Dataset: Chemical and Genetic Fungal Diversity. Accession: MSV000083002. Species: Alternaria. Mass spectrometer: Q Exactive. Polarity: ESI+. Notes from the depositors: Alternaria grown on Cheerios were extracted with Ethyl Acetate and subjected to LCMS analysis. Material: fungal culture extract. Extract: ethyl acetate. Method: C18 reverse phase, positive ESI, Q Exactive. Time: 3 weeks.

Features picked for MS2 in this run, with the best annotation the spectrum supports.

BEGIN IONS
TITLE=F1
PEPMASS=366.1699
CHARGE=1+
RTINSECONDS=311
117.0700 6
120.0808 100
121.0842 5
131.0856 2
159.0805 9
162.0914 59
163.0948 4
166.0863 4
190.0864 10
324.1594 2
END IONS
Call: Tentative composition C22H24NO4+. (p = 0.78).
Fragment ions: 117.0700 C9H9+; 120.0808 C8H10N+; 159.0805 C11H11O+; 162.0914 C10H12NO+; 166.0863 C9H12NO2+; 190.0864 C11H12NO2+ (C11H12O2 lost)

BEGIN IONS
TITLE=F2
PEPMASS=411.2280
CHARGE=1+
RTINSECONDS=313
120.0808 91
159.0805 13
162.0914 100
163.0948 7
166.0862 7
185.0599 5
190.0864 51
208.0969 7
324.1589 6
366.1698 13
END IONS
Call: The ion is C24H31N2O4+. Likely class: Carboxylic acids and derivatives. (p = 0.99).
Fragment ions: 120.0808 C8H10N+; 159.0805 C11H11O+; 162.0914 C10H12NO+; 166.0862 C9H12NO2+; 185.0599 C12H9O2+; 190.0864 C11H12NO2+; 208.0969 C11H14NO3+; 324.1589 C20H22NO3+ (C4H9NO lost); 366.1698 C22H24NO4+ (C2H7N lost)

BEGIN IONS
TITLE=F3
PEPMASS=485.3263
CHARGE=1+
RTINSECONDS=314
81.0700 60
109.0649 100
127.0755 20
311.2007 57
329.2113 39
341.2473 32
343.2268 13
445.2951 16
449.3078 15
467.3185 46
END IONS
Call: The ion is C30H45O5+. (p = 1.00).
Fragment ions: 81.0700 C6H9+; 109.0649 C7H9O+; 127.0755 C7H11O2+; 311.2007 C21H27O2+ (C9H18O3 lost); 329.2113 C21H29O3+ (C9H16O2 lost); 341.2473 C23H33O2+ (C7H12O3 lost); 343.2268 C22H31O3+ (C8H14O2 lost); 445.2951 C27H41O5+ (C3H4 lost)

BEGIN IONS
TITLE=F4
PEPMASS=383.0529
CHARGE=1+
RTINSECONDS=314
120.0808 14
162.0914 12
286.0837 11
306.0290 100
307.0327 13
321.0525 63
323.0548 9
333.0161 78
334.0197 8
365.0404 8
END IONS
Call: [M+H]+ of C17H15ClO8. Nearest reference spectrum 3-chloro-6-hydroxy-2-(4-hydroxy-2-methoxy-6-methoxycarbonylphenoxy)-4-methylbenzoic acid, COC(=O)c1cc(O)cc(OC)c1Oc1c(Cl)c(C)cc(O)c1C(=O)O; the fit is partial, so an isomer is as likely. Belongs to Benzenoids > Benzene and substituted derivatives.
Fragment ions: 286.0837 C16H14O5+•; 306.0290 C15H11ClO5+•; 321.0525 C16H14ClO5+ (CH2O3 lost); 333.0161 C16H10ClO6+ (CH6O2 lost)

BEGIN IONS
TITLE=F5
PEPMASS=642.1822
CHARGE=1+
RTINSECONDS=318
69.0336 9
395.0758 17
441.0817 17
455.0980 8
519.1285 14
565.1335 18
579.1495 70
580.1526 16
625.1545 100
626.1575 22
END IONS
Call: The ion is C31H32NO14+. This ion alone may not settle the call. (p = 0.96).
Fragment ions: 69.0336 C4H5O+; 395.0758 C21H15O8+; 441.0817 C22H17O10+; 455.0980 C23H19O10+ (C8H13NO4 lost); 519.1285 C28H23O10+ (C3H9NO4 lost); 565.1335 C29H25O12+ (C2H7NO2 lost); 579.1495 C30H27O12+ (CH5NO2 lost); 625.1545 C31H29O14+ (NH3 lost)
